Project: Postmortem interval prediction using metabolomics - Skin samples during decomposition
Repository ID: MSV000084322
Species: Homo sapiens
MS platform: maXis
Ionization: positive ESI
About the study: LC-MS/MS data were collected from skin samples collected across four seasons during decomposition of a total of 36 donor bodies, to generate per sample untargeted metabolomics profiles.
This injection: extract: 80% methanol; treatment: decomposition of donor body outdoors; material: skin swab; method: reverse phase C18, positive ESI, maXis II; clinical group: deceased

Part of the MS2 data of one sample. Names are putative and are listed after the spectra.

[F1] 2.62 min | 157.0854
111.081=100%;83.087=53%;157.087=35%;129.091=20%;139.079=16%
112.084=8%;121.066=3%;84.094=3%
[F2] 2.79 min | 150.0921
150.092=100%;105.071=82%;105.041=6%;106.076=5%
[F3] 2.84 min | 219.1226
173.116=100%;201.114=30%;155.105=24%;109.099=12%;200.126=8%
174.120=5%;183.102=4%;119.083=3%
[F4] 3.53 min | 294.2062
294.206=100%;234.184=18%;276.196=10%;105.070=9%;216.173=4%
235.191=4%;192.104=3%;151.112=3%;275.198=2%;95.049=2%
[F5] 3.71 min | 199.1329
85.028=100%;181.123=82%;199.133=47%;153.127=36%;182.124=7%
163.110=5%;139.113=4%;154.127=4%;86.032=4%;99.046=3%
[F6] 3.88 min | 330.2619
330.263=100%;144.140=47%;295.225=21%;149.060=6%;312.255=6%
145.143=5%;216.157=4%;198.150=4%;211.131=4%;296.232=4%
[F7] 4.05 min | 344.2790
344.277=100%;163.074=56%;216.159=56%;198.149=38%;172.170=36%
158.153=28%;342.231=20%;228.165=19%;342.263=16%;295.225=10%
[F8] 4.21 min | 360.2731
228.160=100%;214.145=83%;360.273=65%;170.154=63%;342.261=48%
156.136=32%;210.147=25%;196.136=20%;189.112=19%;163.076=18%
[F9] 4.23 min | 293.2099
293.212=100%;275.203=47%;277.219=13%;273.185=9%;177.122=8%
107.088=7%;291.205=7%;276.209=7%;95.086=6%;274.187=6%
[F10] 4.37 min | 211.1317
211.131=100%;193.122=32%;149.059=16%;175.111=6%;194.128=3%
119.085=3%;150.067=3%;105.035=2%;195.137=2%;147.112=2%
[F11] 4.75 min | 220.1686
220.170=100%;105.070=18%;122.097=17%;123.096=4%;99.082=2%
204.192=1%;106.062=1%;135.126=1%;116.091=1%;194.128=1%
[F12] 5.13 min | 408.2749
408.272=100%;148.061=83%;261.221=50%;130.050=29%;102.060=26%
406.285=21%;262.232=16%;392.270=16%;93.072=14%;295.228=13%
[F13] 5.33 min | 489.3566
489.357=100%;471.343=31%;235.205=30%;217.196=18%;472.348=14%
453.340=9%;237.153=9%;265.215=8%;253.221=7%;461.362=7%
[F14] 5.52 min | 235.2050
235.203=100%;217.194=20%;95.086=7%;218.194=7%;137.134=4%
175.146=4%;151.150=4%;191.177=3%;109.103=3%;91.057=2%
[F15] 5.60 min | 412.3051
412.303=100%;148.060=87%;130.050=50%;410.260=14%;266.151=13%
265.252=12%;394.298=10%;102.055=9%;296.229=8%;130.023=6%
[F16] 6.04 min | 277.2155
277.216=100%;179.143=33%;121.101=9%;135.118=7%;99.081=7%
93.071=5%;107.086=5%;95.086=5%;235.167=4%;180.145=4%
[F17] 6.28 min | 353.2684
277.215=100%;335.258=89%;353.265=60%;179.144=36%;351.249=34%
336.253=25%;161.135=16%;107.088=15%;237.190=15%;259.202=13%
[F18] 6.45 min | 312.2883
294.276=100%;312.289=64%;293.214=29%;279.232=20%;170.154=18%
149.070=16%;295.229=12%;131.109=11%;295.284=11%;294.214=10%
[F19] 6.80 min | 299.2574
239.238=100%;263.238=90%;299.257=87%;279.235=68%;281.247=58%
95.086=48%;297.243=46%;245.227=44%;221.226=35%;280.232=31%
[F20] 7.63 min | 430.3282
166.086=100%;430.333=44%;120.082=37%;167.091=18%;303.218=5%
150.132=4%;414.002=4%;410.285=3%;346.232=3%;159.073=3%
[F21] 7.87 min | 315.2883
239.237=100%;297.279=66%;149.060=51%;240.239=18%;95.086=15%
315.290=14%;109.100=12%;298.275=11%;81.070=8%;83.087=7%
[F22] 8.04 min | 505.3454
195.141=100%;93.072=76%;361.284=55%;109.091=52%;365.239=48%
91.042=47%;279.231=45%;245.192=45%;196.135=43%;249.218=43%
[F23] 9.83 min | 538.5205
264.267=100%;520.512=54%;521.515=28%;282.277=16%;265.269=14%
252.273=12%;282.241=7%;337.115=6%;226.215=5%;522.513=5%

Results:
F1 (157.0854): Composition C8H13O3+; not identified further. Estimated probability 1.00.
Annotated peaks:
  157.087 = precursor
  129.091 = C7H13O2+ loss of CO
  111.081 = C7H11O+ loss of CH2O2
  83.087 = C6H11+ loss of C2H2O3
F2 (150.0921): Composition C9H12NO+; not identified further. Class: Benzene and substituted derivatives.
Annotated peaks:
  150.092 = precursor
  105.071 = C8H9+ loss of CH3NO
F3 (219.1226): Ion C10H19O5+, likely [M+H]+ of C10H18O5; structure open.
Chance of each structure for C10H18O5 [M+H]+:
  2-Hydroxydecanedioic acid, O=C(O)CCCCCCCC(O)C(=O)O 29%
  not listed 71%
Annotated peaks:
  201.114 = C10H17O4+ loss of H2O
  183.102 = C10H15O3+ loss of 2 H2O
  173.116 = C9H17O3+ loss of CH2O2
  155.105 = C9H15O2+ loss of CH2O2 + H2O
  109.099 = C8H13+
F4 (294.2062): Best ion formula, uncertain: C17H28NO3+. Estimated probability 0.81.
Annotated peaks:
  294.206 = precursor
  276.196 = C17H26NO2+ loss of H2O
  234.184 = C15H24NO+ loss of C2H4O2
  192.104 = C11H14NO2+
  151.112 = C10H15O+
  105.070 = C8H9+
  95.049 = C6H7O+
F5 (199.1329): Composition C11H19O3+; not identified further.
Annotated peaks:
  199.133 = precursor
  181.123 = C11H17O2+ loss of H2O
  163.110 = C11H15O+ loss of 2 H2O
  153.127 = C10H17O+ loss of CH2O2
  85.028 = C4H5O2+
F6 (330.2619): Ion C18H36NO4+, likely [M+H]+ of C18H35NO4; structure open. Estimated probability 0.84.
Annotated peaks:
  330.263 = precursor
  312.255 = C18H34NO3+ loss of H2O
  295.225 = C18H31O3+ loss of H2O + NH3
  198.150 = C11H20NO2+
  149.060 = C9H9O2+
  144.140 = C8H18NO+
F7 (344.2790): Best ion formula, uncertain: C19H38NO4+. Estimated probability 0.81.
Annotated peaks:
  344.277 = precursor
  295.225 = C18H31O3+ loss of CH7NO
  216.159 = C11H22NO3+
  198.149 = C11H20NO2+
  172.170 = C10H22NO+
  163.074 = C10H11O2+
  158.153 = C9H20NO+
F8 (360.2731): Ion C19H38NO5+, likely [M+H]+ of C19H37NO5; structure open. Estimated probability 0.70.
Annotated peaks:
  360.273 = precursor
  342.261 = C19H36NO4+ loss of H2O
  228.160 = C12H22NO3+
  214.145 = C11H20NO3+
  189.112 = C9H17O4+
  170.154 = C10H20NO+
  163.076 = C10H11O2+
F9 (293.2099): Composition C18H29O3+; not identified further. Estimated probability 0.97.
Annotated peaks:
  293.212 = precursor
  275.203 = C18H27O2+ loss of H2O
  95.086 = C7H11+
F10 (211.1317): Composition C12H19O3+; not identified further. Estimated probability 1.00.
Annotated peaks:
  211.131 = precursor
  193.122 = C12H17O2+ loss of H2O
  175.111 = C12H15O+ loss of 2 H2O
  149.059 = C9H9O2+ loss of C3H10O
  119.085 = C9H11+ loss of C3H8O3
  105.035 = C7H5O+
F11 (220.1686): Ion C14H22NO+, likely [M+H]+ of C14H21NO; structure open. Class: Fatty Acyls.
Chance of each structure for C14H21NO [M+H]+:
  3-methyl-N-(2-phenylethyl)pentanamide, CCC(C)CC(=O)NCCc1ccccc1 13%
  Phenylethylamide 219.2, CCCCCC(=O)NCCc1ccccc1 9%
  not listed 78%
Annotated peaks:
  220.170 = precursor
  122.097 = C8H12N+ loss of C6H10O
  105.070 = C8H9+
  99.082 = C6H11O+
F12 (408.2749): Composition C23H38NO5+; not identified further. Class: Carboxylic acids and derivatives. Estimated probability 0.95.
Annotated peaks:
  408.272 = precursor
  295.228 = C18H31O3+
  261.221 = C18H29O+
  148.061 = C5H10NO4+
  130.050 = C5H8NO3+
F13 (489.3566): Composition C30H49O5+; not identified further. Estimated probability 0.92.
Annotated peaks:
  489.357 = precursor
  471.343 = C30H47O4+ loss of H2O
  461.362 = C29H49O4+ loss of CO
  453.340 = C30H45O3+ loss of 2 H2O
  265.215 = C17H29O2+
  235.205 = C16H27O+
  217.196 = C16H25+
F14 (235.2050): Composition C16H27O+; not identified further. Estimated probability 0.94.
Annotated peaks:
  235.203 = precursor
  217.194 = C16H25+ loss of H2O
  137.134 = C10H17+ loss of C6H10O
  109.103 = C8H13+
  95.086 = C7H11+
F15 (412.3051): Ion C23H42NO5+, likely [M+H]+ of C23H41NO5; structure open.
Annotated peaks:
  412.303 = precursor
  394.298 = C23H40NO4+ loss of H2O
  265.252 = C18H33O+
  148.060 = C5H10NO4+
  130.050 = C5H8NO3+
  102.055 = C4H8NO2+
F16 (277.2155): Composition C18H29O2+; not identified further. Estimated probability 1.00.
Annotated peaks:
  277.216 = precursor
  235.167 = C15H23O2+ loss of C3H6
  179.143 = C12H19O+ loss of C6H10O
  135.118 = C10H15+
  121.101 = C9H13+
  107.086 = C8H11+
  99.081 = C6H11O+
  95.086 = C7H11+
  93.071 = C7H9+
F17 (353.2684): Composition C21H37O4+; not identified further. Estimated probability 0.94.
Annotated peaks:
  353.265 = precursor
  335.258 = C21H35O3+ loss of H2O
  277.215 = C18H29O2+ loss of C3H8O2
  179.144 = C12H19O+
F18 (312.2883): Composition C19H38NO2+; not identified further.
Annotated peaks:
  312.289 = precursor
  294.276 = C19H36NO+ loss of H2O
  170.154 = C10H20NO+
  131.109 = C7H15O2+
F19 (299.2574): Composition C18H35O3+; not identified further.
Annotated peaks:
  299.257 = precursor
  281.247 = C18H33O2+ loss of H2O
  263.238 = C18H31O+ loss of 2 H2O
  245.227 = C18H29+ loss of 3 H2O
  239.238 = C16H31O+ loss of C2H4O2
  221.226 = C16H29+ loss of C2H6O3
  95.086 = C7H11+
F20 (430.3282): Ion C27H44NO3+, likely [M+H]+ of C27H43NO3; structure open. Class: Carboxylic acids and derivatives.
Annotated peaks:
  430.333 = precursor
  166.086 = C9H12NO2+
  120.082 = C8H10N+
F21 (315.2883): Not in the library, but it fragments like Ceratodictyol (CCCCCCCCCCC(O)C=CCCCOCC(O)CO) offset by -15.9949 = -O. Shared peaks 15, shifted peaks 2. That gives C19H38O3 ([M+H]+). The link is tentative.
Annotated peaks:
  315.290 = precursor
  297.279 = C19H37O2+ loss of H2O
  239.237 = C16H31O+ loss of C3H8O2
  109.100 = C8H13+
  95.086 = C7H11+
  81.070 = C6H9+
F22 (505.3454): Unknown.
F23 (538.5205): Cer 18:1;O2/16:0, C34H67NO3, [M+H]+; ceramide by its class-specific fragments.
Annotated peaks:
  520.512 = C34H66NO2+ loss of H2O
  282.277 = C18H36NO+
  282.241 = C17H32NO2+
  264.267 = C18H34N+
  226.215 = C14H28NO+
